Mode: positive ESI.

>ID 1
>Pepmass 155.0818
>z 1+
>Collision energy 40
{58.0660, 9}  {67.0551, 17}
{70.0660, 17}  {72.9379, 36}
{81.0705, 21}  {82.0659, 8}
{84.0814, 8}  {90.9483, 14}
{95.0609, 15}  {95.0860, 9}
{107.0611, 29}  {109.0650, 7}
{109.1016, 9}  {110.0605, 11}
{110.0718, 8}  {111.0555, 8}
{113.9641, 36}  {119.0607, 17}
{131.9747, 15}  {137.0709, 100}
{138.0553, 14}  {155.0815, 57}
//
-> Ion formula C7H11N2O2+; adduct and structure open. Eluted at 1.6 min.
Annotated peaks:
- 58.0660 C3H8N+ loss of C4H3NO2
- 67.0551 C5H7+ loss of C2H4N2O2
- 70.0660 C4H8N+ loss of C3H3NO2
- 81.0705 C6H9+ loss of CH2N2O2
- 82.0659 C5H8N+ loss of C2H3NO2
- 84.0814 C5H10N+ loss of C2HNO2
- 95.0609 C5H7N2+ loss of C2H4O2
- 107.0611 C6H7N2+ loss of CH4O2
- 110.0605 C6H8NO+ loss of CH3NO
- 111.0555 C5H7N2O+ loss of C2H4O
- 119.0607 C7H7N2+ loss of 2 H2O
- 137.0709 C7H9N2O+ loss of H2O
- 138.0553 C7H8NO2+ loss of NH3
- 155.0815 precursor

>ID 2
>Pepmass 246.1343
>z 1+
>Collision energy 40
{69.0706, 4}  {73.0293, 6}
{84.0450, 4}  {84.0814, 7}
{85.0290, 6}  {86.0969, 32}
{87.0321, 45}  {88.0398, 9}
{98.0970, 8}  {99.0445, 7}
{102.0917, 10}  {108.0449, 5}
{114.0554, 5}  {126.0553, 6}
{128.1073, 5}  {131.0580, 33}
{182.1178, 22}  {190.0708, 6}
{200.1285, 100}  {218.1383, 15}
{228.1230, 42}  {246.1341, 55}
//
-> Ion formula C11H20NO5+; adduct and structure open. Likely class: Carboxylic acids and derivatives. Eluted at 1.6 min.
Annotated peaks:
- 69.0706 C5H9+
- 73.0293 C3H5O2+
- 84.0450 C4H6NO+
- 84.0814 C5H10N+
- 85.0290 C4H5O2+
- 86.0969 C5H12N+
- 88.0398 C3H6NO2+
- 98.0970 C6H12N+
- 99.0445 C5H7O2+
- 102.0917 C5H12NO+
- 108.0449 C6H6NO+
- 114.0554 C5H8NO2+
- 126.0553 C6H8NO2+
- 128.1073 C7H14NO+
- 182.1178 C10H16NO2+ loss of CH2O2 + H2O
- 190.0708 C7H12NO5+ loss of C4H8
- 200.1285 C10H18NO3+ loss of CH2O2
- 228.1230 C11H18NO4+ loss of H2O
- 246.1341 precursor

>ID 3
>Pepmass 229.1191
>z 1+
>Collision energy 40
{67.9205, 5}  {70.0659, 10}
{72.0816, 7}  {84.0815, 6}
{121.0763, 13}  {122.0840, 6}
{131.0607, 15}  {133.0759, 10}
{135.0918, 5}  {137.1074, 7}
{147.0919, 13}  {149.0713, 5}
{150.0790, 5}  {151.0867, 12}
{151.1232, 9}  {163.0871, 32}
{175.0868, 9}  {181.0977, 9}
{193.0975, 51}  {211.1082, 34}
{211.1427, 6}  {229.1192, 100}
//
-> C10H17N2O4+; most likely C10H16N2O4 as [M+H]+. No structure assigned. Likely class: Diazines. Eluted at 1.6 min.
Annotated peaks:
- 70.0659 C4H8N+
- 72.0816 C4H10N+
- 84.0815 C5H10N+
- 121.0763 C7H9N2+
- 122.0840 C7H10N2+•
- 131.0607 C8H7N2+ loss of C2H10O4
- 133.0759 C8H9N2+ loss of C2H8O4
- 135.0918 C8H11N2+ loss of C2H6O4
- 137.1074 C8H13N2+ loss of C2H4O4
- 147.0919 C9H11N2+ loss of CH6O4
- 149.0713 C8H9N2O+ loss of C2H8O3
- 151.0867 C8H11N2O+ loss of C2H6O3
- 151.1232 C9H15N2+ loss of CH2O4
- 163.0871 C9H11N2O+ loss of CH6O3
- 175.0868 C10H11N2O+ loss of 3 H2O
- 181.0977 C9H13N2O2+ loss of CH4O2
- 193.0975 C10H13N2O2+ loss of 2 H2O
- 211.1082 C10H15N2O3+ loss of H2O
- 229.1192 precursor

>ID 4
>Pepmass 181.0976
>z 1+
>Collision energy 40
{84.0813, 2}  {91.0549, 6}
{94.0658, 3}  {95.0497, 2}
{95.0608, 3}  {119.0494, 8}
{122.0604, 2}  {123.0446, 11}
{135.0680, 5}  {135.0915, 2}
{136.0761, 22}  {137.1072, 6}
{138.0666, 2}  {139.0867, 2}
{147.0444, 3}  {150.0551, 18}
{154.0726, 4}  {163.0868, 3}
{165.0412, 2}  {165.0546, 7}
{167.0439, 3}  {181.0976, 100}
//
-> Ion formula C9H13N2O2+; adduct and structure open. Eluted at 1.6 min.
Annotated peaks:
- 84.0813 C5H10N+ loss of C4H3NO2
- 91.0549 C7H7+ loss of C2H6N2O2
- 94.0658 C6H8N+ loss of C3H5NO2
- 95.0497 C6H7O+ loss of C3H6N2O
- 95.0608 C5H7N2+ loss of C4H6O2
- 119.0494 C8H7O+ loss of CH6N2O
- 122.0604 C7H8NO+ loss of C2H5NO
- 123.0446 C7H7O2+ loss of C2H6N2
- 135.0680 C8H9NO+•
- 135.0915 C8H11N2+ loss of CH2O2
- 136.0761 C8H10NO+ loss of CH3NO
- 137.1072 C8H13N2+ loss of CO2
- 139.0867 C7H11N2O+ loss of C2H2O
- 150.0551 C8H8NO2+ loss of CH5N
- 163.0868 C9H11N2O+ loss of H2O
- 181.0976 precursor

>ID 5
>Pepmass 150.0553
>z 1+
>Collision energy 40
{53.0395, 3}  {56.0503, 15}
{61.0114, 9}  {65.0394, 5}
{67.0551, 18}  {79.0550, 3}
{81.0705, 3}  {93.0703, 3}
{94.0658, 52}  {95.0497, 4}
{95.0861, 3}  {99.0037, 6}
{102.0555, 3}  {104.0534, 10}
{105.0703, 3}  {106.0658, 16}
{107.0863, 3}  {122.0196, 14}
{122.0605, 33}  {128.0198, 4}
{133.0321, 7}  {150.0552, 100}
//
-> Ion formula C8H8NO2+; adduct and structure open. May be an in-source fragment. Eluted at 1.6 min.
Annotated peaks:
- 53.0395 C4H5+ loss of C4H3NO2
- 65.0394 C5H5+ loss of C3H3NO2
- 67.0551 C5H7+ loss of C3HNO2
- 79.0550 C6H7+ loss of C2HNO2
- 94.0658 C6H8N+ loss of C2O2
- 95.0497 C6H7O+ loss of C2HNO
- 106.0658 C7H8N+ loss of CO2
- 122.0605 C7H8NO+ loss of CO
- 150.0552 precursor

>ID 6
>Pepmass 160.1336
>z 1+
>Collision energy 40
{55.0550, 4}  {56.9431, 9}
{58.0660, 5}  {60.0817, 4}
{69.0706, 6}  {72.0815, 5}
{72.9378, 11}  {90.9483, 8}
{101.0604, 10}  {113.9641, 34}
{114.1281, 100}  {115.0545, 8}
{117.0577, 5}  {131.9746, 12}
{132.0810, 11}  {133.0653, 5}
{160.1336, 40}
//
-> Ion formula C8H18NO2+; adduct and structure open. Likely class: Carboxylic acids and derivatives. Eluted at 1.7 min.
Annotated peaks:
- 55.0550 C4H7+
- 58.0660 C3H8N+
- 60.0817 C3H10N+
- 69.0706 C5H9+ loss of C3H9NO2
- 72.0815 C4H10N+ loss of C4H8O2
- 101.0604 C5H9O2+ loss of C3H9N
- 114.1281 C7H16N+ loss of CH2O2
- 160.1336 precursor

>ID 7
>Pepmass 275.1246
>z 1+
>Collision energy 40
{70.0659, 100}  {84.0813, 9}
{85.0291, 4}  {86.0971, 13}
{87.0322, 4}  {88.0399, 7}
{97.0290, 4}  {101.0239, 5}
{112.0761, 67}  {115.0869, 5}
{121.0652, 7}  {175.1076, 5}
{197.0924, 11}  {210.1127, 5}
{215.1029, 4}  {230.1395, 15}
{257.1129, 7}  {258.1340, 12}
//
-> C11H19N2O6+; most likely C11H18N2O6 as [M+H]+. No structure assigned. Eluted at 1.7 min.
Candidates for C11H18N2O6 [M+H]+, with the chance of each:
- CC(=O)NCCCC(NC(=O)CCC(=O)O)C(=O)O (in silico), p=0.08
- CC(=O)NC(CCCNC(=O)CCC(=O)O)C(=O)O (in silico), p=0.07
- not listed, p=0.85
Annotated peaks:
- 70.0659 C4H8N+
- 84.0813 C5H10N+
- 85.0291 C4H5O2+
- 86.0971 C5H12N+
- 88.0399 C3H6NO2+
- 97.0290 C5H5O2+
- 101.0239 C4H5O3+
- 112.0761 C6H10NO+
- 115.0869 C5H11N2O+
- 121.0652 C8H9O+
- 175.1076 C7H15N2O3+
- 197.0924 C9H13N2O3+ loss of C2H6O3
- 215.1029 C9H15N2O4+ loss of C2H4O2

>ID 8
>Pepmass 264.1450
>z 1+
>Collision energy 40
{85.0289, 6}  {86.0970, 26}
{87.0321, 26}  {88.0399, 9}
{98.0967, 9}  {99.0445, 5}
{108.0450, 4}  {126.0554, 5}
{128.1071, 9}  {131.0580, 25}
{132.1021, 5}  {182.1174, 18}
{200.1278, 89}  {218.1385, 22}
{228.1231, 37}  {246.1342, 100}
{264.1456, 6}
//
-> C11H22NO6+; most likely C11H21NO6 as [M+H]+. No structure assigned. Likely class: Carboxylic acids and derivatives. Eluted at 1.7 min.
Candidates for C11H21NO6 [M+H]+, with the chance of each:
- CC(C)CC(NCC(=O)C(O)C(O)CO)C(=O)O, p=0.19
- CC(C)CC(NCC1(O)OCC(O)C1O)C(=O)O (in silico), p=0.06
- not listed, p=0.75
Annotated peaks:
- 85.0289 C4H5O2+
- 86.0970 C5H12N+
- 88.0399 C3H6NO2+
- 98.0967 C6H12N+
- 99.0445 C5H7O2+
- 108.0450 C6H6NO+
- 126.0554 C6H8NO2+
- 128.1071 C7H14NO+
- 132.1021 C6H14NO2+
- 182.1174 C10H16NO2+ loss of CH6O4
- 228.1231 C11H18NO4+ loss of 2 H2O
- 246.1342 C11H20NO5+ loss of H2O
- 264.1456 precursor

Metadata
Organism: Mus musculus
Mass spectrometer: ABI Sciex 5600 TripleTOF
Material: Feces
Treatment: ovariectomy plus saline injection
Sample: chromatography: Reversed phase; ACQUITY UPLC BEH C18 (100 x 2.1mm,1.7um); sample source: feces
Project: Irisin promotes bone tissue repair and intestinal protection in osteoporotic mice
